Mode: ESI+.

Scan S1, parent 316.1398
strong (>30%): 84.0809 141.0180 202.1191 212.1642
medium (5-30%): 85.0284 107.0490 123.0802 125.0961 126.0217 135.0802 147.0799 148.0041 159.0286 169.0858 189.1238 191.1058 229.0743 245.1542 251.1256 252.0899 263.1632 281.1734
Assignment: The ion is C14H22NO7+. Class: Organooxygen compounds. Retention time: 2.6 min.
Annotated peaks: 229.0743 C13H11NO3+•; 191.1058 C12H15O2+; 169.0858 C9H13O3+; 159.0286 C6H7O5+; 147.0799 C10H11O+; 141.0180 C6H5O4+; 135.0802 C9H11O+; 125.0961 C8H13O+; 123.0802 C8H11O+; 107.0490 C7H7O+; 85.0284 C4H5O2+

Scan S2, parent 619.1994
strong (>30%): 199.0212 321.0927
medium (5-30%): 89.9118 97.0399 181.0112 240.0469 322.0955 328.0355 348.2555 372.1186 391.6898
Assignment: The ion is C28H36NaO14+. Class: Organooxygen compounds. Retention time: 2.6 min.
Annotated peaks: 199.0212 C6H8NaO6+; 181.0112 C6H6NaO5+

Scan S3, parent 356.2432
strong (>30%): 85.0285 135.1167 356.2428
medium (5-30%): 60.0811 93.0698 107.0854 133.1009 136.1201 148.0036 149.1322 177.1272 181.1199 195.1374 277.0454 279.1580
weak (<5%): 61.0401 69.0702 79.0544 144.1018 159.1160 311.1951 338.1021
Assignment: Lipid: CAR 12:2;O (C19H33NO5, [M+H]+). Retention time: 2.6 min.
Annotated peaks: 356.2428 precursor; 279.1580 C16H23O4+; 195.1374 C12H19O2+; 177.1272 C12H17O+; 149.1322 C11H17+; 144.1018 C7H14NO2+; 135.1167 C10H15+; 133.1009 C10H13+; 107.0854 C8H11+; 93.0698 C7H9+; 85.0285 C4H5O2+; 79.0544 C6H7+; 60.0811 C3H10N+

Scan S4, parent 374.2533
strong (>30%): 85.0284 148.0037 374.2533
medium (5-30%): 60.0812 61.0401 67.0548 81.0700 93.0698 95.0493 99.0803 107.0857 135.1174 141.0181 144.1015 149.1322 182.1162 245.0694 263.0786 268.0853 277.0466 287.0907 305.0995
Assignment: Fragments are those of a acylcarnitine. Mass fits CAR 12:1;O2, C19H35NO6, as [M+H]+. Only the carbons, unsaturation and extra oxygens of the chain are known. Retention time: 2.7 min.
Annotated peaks: 374.2533 precursor; 149.1322 C11H17+; 144.1015 C7H14NO2+; 141.0181 C6H5O4+; 135.1174 C10H15+; 107.0857 C8H11+; 99.0803 C6H11O+; 95.0493 C6H7O+; 93.0698 C7H9+; 85.0284 C4H5O2+; 81.0700 C6H9+; 67.0548 C5H7+; 60.0812 C3H10N+

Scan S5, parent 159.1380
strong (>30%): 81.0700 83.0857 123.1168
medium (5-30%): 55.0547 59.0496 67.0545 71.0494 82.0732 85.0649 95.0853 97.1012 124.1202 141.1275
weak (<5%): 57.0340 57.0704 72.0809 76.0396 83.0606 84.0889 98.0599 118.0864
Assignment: Ion C9H19O2+, likely [M+H]+ of C9H18O2; structure open. Retention time: 2.7 min.
Structure candidates for C9H18O2 [M+H]+, most likely first: 4-hydroxy-7-methyloctan-2-one, CC(=O)CC(O)CCC(C)C 10%; 4-hydroxy-6-methyloctan-2-one, CCC(C)CC(O)CC(C)=O 7%; 4-hydroxynonan-2-one, CCCCCC(O)CC(C)=O 3%; none of these 80%
Annotated peaks: 141.1275 C9H17O+; 123.1168 C9H15+; 97.1012 C7H13+; 95.0853 C7H11+; 85.0649 C5H9O+; 83.0857 C6H11+; 81.0700 C6H9+; 71.0494 C4H7O+; 67.0545 C5H7+; 59.0496 C3H7O+; 57.0704 C4H9+; 55.0547 C4H7+

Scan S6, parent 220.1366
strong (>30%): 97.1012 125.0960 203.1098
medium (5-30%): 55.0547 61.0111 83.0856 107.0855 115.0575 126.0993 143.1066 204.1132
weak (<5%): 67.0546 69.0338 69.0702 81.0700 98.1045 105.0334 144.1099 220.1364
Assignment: The ion is C10H22NO2S+. Class: Lactones. Retention time: 2.7 min.
Annotated peaks: 220.1364 precursor; 203.1098 C10H19O2S+; 143.1066 C8H15O2+; 125.0960 C8H13O+; 115.0575 C6H11S+; 107.0855 C8H11+; 97.1012 C7H13+; 83.0856 C6H11+; 69.0338 C4H5O+; 67.0546 C5H7+; 61.0111 C2H5S+; 55.0547 C4H7+

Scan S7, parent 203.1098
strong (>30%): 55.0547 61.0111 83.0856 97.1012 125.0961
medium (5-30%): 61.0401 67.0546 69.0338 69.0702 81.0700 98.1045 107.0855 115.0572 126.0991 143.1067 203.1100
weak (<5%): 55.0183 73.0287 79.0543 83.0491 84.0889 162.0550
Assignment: The ion is C10H19O2S+. Retention time: 2.7 min.
Annotated peaks: 203.1100 precursor; 143.1067 C8H15O2+; 125.0961 C8H13O+; 115.0572 C6H11S+; 107.0855 C8H11+; 97.1012 C7H13+; 83.0856 C6H11+; 81.0700 C6H9+; 73.0287 C3H5O2+; 69.0702 C5H9+; 69.0338 C4H5O+; 67.0546 C5H7+; 61.0111 C2H5S+; 55.0547 C4H7+

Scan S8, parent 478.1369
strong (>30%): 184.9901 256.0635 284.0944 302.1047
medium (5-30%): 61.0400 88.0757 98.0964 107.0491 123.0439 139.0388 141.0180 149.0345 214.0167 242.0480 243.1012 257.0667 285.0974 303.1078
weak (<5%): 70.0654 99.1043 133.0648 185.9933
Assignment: Ion C19H28NO11S+, likely [M+H]+ of C19H27NO11S; structure open. Class: Organooxygen compounds. Retention time: 2.7 min.
Structure candidates for C19H27NO11S [M+H]+, most likely first: CCCN(CCCOC1OC(C(=O)O)C(O)C(O)C1O)S(=O)(=O)c1ccc(C(=O)O)cc1 (in silico) 20%; CCCN(CCCO)S(=O)(=O)c1ccc(C(=O)OC2OC(C(=O)O)C(O)C(O)C2O)cc1 (in silico) 3%; none of these 77%
Annotated peaks: 302.1047 C13H20NO5S+; 284.0944 C13H18NO4S+; 256.0635 C11H14NO4S+; 243.1012 C15H15O3+; 242.0480 C10H12NO4S+; 214.0167 C8H8NO4S+; 184.9901 C7H5O4S+; 141.0180 C6H5O4+; 139.0388 C7H7O3+; 123.0439 C7H7O2+; 107.0491 C7H7O+; 98.0964 C6H12N+; 88.0757 C4H10NO+; 70.0654 C4H8N+

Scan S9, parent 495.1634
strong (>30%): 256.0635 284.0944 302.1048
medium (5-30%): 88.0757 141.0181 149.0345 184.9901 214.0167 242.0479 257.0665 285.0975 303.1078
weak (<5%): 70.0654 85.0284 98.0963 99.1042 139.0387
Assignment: Ion C19H31N2O11S+, likely [M+NH4]+ of C19H27NO11S; structure open. Retention time: 2.7 min.
Structure candidates for C19H27NO11S [M+NH4]+, most likely first: CCCN(CCCOC1OC(C(=O)O)C(O)C(O)C1O)S(=O)(=O)c1ccc(C(=O)O)cc1 (in silico) 18%; none of these 82%
Annotated peaks: 302.1048 C13H20NO5S+; 284.0944 C13H18NO4S+; 256.0635 C11H14NO4S+; 242.0479 C10H12NO4S+; 214.0167 C8H8NO4S+; 184.9901 C7H5O4S+; 149.0345 C7H5N2O2+; 141.0181 C6H5O4+; 88.0757 C4H10NO+

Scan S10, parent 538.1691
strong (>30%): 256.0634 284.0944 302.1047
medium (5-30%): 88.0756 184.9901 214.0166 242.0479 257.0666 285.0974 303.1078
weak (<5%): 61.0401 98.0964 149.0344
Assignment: Unknown. Retention time: 2.7 min.

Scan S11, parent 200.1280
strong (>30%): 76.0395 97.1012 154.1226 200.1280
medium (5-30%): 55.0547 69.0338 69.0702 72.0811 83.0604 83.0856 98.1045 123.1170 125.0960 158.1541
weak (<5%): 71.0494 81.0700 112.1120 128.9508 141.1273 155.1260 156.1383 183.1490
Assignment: Level 3: related to *N=CC(=O)O with * = one 8:1 acyl chain, with +H2 (+2.0157 Da). Ion C10H18NO3+, neutral C10H17NO3. The scaffold is a hypothesis. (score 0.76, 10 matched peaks). Retention time: 2.8 min.
Annotated peaks: 200.1280 precursor; 154.1226 C9H16NO+; 125.0960 C8H13O+; 97.1012 C7H13+; 83.0856 C6H11+; 81.0700 C6H9+; 76.0395 C2H6NO2+; 69.0702 C5H9+; 55.0547 C4H7+

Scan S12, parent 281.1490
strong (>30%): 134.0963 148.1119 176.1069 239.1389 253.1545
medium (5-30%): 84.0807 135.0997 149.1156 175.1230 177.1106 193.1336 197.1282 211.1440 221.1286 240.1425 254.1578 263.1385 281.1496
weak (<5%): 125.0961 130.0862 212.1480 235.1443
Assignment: Ion C14H21N2O4+, likely [M+H]+ of C14H20N2O4; structure open. Class: Carboxylic acids and derivatives. Retention time: 2.8 min.
Structure candidates for C14H20N2O4 [M+H]+, most likely first: CC(=O)NC(CCCCn1c(C)ccc1C=O)C(=O)O (in silico) 14%; CC(=O)NC1C=CC(CCC(NC(C)=O)C(=O)O)C=C1 9%; CC(=O)NC(CCCCn1cccc1C(C)=O)C(=O)O (in silico) 4%; none of these 73%
Annotated peaks: 281.1496 precursor; 263.1385 C14H19N2O3+; 253.1545 C13H21N2O3+; 239.1389 C12H19N2O3+; 221.1286 C12H17N2O2+; 211.1440 C11H19N2O2+; 197.1282 C10H17N2O2+; 193.1336 C11H17N2O+; 176.1069 C11H14NO+; 175.1230 C11H15N2+; 148.1119 C10H14N+; 134.0963 C9H12N+; 84.0807 C5H10N+

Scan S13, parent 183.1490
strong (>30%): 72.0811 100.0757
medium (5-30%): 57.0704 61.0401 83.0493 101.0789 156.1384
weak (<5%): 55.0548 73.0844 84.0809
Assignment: The ion is C10H19N2O+. Retention time: 2.8 min.
Annotated peaks: 156.1384 C9H18NO+; 100.0757 C5H10NO+; 83.0493 C5H7O+; 72.0811 C4H10N+; 57.0704 C4H9+

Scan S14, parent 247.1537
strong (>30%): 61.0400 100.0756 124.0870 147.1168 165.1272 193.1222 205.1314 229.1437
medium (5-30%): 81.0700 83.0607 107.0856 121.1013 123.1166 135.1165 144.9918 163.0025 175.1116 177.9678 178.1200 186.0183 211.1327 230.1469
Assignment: Ion C12H23O5+, likely [M+H]+ of C12H22O5; structure open. Retention time: 2.8 min.
Annotated peaks: 229.1437 C12H21O4+; 211.1327 C12H19O3+; 193.1222 C12H17O2+; 175.1116 C12H15O+; 165.1272 C11H17O+; 147.1168 C11H15+; 135.1165 C10H15+; 123.1166 C9H15+; 121.1013 C9H13+; 107.0856 C8H11+; 81.0700 C6H9+

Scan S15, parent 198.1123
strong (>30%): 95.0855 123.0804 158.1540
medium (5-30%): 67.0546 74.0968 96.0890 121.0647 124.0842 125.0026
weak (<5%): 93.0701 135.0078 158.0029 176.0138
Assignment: The ion is C10H16NO3+. Class: Carboxylic acids and derivatives. Retention time: 2.9 min.
Annotated peaks: 123.0804 C8H11O+; 121.0647 C8H9O+; 95.0855 C7H11+; 74.0968 C4H12N+; 67.0546 C5H7+

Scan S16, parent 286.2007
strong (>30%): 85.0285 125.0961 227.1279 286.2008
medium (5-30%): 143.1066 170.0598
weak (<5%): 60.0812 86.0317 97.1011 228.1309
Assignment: The ion is C15H28NO4+. Class: Fatty Acyls. Retention time: 2.9 min.
Annotated peaks: 286.2008 precursor; 227.1279 C12H19O4+; 143.1066 C8H15O2+; 125.0961 C8H13O+; 85.0285 C4H5O2+; 60.0812 C3H10N+

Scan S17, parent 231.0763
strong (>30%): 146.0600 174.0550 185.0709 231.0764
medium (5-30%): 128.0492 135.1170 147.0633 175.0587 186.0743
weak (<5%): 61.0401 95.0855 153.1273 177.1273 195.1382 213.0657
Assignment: Ion C12H11N2O3+, likely [M+H]+ of C12H10N2O3; structure open. Retention time: 2.9 min.
Structure candidates for C12H10N2O3 [M+H]+, most likely first: 2-(quinoline-2-carbonylamino)acetic acid, O=C(O)CNC(=O)c1ccc2ccccc2n1 45%; 2-(isoquinoline-1-carbonylamino)acetic acid, O=C(O)CNC(=O)c1nccc2ccccc12 (in silico) 8%; none of these 47%
Annotated peaks: 231.0764 precursor; 185.0709 C11H9N2O+; 174.0550 C10H8NO2+; 146.0600 C9H8NO+; 128.0492 C9H6N+

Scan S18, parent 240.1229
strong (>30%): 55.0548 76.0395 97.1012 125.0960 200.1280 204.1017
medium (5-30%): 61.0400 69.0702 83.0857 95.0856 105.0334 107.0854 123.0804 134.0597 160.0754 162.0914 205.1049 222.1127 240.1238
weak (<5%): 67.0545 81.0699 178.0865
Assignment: Ion C12H18NO4+, likely [M+H]+ of C12H17NO4; structure open. Retention time: 2.9 min.
Annotated peaks: 240.1238 precursor; 222.1127 C12H16NO3+; 204.1017 C12H14NO2+; 162.0914 C10H12NO+; 160.0754 C10H10NO+; 134.0597 C8H8NO+; 125.0960 C8H13O+; 123.0804 C8H11O+; 107.0854 C8H11+; 105.0334 C7H5O+; 97.1012 C7H13+; 95.0856 C7H11+; 83.0857 C6H11+; 76.0395 C2H6NO2+; 69.0702 C5H9+; 67.0545 C5H7+; 55.0548 C4H7+

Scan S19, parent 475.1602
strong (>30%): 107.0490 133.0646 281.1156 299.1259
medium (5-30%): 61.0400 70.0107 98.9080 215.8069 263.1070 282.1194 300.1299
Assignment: Ion C24H27O10+, likely [M+H]+ of C24H26O10; structure open. Class: Lignan glycosides. Retention time: 2.9 min.
Structure candidates for C24H26O10 [M+H]+, most likely first: Enterolactone 3''-glucuronide, O=C1OCC(Cc2cccc(OC3OC(C(=O)O)C(O)C(O)C3O)c2)C1Cc1cccc(O)c1 36%; Enterolactone 3'-glucuronide, O=C1OCC(Cc2cccc(O)c2)C1Cc1cccc(OC2OC(C(=O)O)C(O)C(O)C2O)c1 32%; none of these 32%
Annotated peaks: 281.1156 C18H17O3+; 263.1070 C18H15O2+; 133.0646 C9H9O+; 107.0490 C7H7O+

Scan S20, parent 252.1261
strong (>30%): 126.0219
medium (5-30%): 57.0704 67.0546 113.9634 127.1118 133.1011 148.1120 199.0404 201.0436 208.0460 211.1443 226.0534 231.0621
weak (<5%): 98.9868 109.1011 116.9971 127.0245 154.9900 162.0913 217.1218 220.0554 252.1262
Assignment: Ion C10H22NO4S+, likely [M+H]+ of C10H21NO4S; structure open. Class: Fatty Acyls. Retention time: 2.9 min.
Structure candidates for C10H21NO4S [M+H]+, most likely first: 2-(octanoylamino)ethanesulfonic acid, CCCCCCCC(=O)NCCS(=O)(=O)O 14%; CC(C)CCCCC(=O)NCCS(=O)(=O)O (in silico) 5%; CCC(C)CCCC(=O)NCCS(=O)(=O)O (in silico) 3%; CCCC(C)CCC(=O)NCCS(=O)(=O)O (in silico) 3%; none of these 75%
Annotated peaks: 252.1262 precursor; 148.1120 C10H14N+; 133.1011 C10H13+; 127.1118 C8H15O+; 126.0219 C2H8NO3S+; 109.1011 C8H13+; 67.0546 C5H7+; 57.0704 C4H9+

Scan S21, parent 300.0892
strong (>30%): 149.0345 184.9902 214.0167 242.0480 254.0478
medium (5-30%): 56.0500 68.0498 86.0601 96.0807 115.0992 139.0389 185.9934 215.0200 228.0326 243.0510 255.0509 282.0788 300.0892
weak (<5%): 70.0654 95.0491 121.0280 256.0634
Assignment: Ion C13H18NO5S+, likely [M+H]+ of C13H17NO5S; structure open. Class: Benzene and substituted derivatives. Retention time: 2.9 min.
Structure candidates for C13H17NO5S [M+H]+, most likely first: C=CCN(CCCO)S(=O)(=O)c1ccc(C(=O)O)cc1 (in silico) 12%; none of these 88%
Annotated peaks: 300.0892 precursor; 282.0788 C13H16NO4S+; 256.0634 C11H14NO4S+; 254.0478 C11H12NO4S+; 242.0480 C10H12NO4S+; 228.0326 C9H10NO4S+; 214.0167 C8H8NO4S+; 184.9902 C7H5O4S+; 139.0389 C7H7O3+; 121.0280 C7H5O2+; 96.0807 C6H10N+; 95.0491 C6H7O+; 86.0601 C4H8NO+; 70.0654 C4H8N+; 68.0498 C4H6N+; 56.0500 C3H6N+

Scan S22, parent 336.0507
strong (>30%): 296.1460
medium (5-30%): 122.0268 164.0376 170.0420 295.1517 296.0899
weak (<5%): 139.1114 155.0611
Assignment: No annotation. Retention time: 3.0 min.

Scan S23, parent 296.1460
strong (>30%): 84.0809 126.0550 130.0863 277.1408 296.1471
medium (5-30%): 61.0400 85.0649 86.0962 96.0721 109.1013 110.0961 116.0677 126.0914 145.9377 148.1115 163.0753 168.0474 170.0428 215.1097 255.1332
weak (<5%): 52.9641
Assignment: Ion C13H23NNaO5+, likely [M+Na]+ of C13H23NO5; structure open. Class: Carboxylic acids and derivatives. Another ion of the same compound would help confirm this. Retention time: 3.0 min.
Annotated peaks: 296.1471 precursor; 170.0428 C5H9NNaO4+; 163.0753 C10H11O2+; 148.1115 C10H14N+; 130.0863 C6H12NO2+; 126.0914 C7H12NO+; 126.0550 C6H8NO2+; 110.0961 C7H12N+; 109.1013 C8H13+; 86.0962 C5H12N+; 85.0649 C5H9O+; 84.0809 C5H10N+

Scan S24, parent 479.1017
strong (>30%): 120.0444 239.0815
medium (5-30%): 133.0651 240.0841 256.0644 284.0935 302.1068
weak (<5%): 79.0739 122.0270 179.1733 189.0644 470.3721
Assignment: No confident match or formula. Retention time: 3.0 min.

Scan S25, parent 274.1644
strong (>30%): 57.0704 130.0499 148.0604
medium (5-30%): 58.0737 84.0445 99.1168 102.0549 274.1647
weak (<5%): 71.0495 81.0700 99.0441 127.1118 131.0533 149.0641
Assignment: Ion C13H24NO5+, likely [M+H]+ of C13H23NO5; structure open. Class: Carboxylic acids and derivatives. Retention time: 3.0 min.
Structure candidates for C13H23NO5 [M+H]+, most likely first: 2-(2-propylpentanoylamino)pentanedioic acid, CCCC(CCC)C(=O)NC(CCC(=O)O)C(=O)O 23%; 2-(2-ethylhexanoylamino)pentanedioic acid, CCCCC(CC)C(=O)NC(CCC(=O)O)C(=O)O 6%; Glu-C8:0, CCCCCCCC(=O)NC(CCC(=O)O)C(=O)O 4%; none of these 67%
Annotated peaks: 274.1647 precursor; 148.0604 C5H10NO4+; 130.0499 C5H8NO3+; 102.0549 C4H8NO2+; 99.1168 C7H15+; 99.0441 C5H7O2+; 84.0445 C4H6NO+; 57.0704 C4H9+

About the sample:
Sample origin: Rattus norvegicus
Acquired on: Q Exactive
Preparation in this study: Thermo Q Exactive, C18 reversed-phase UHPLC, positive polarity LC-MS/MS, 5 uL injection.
Run details: material: urine; method: C18 RP-UHPLC, Q Exactive, positive mode
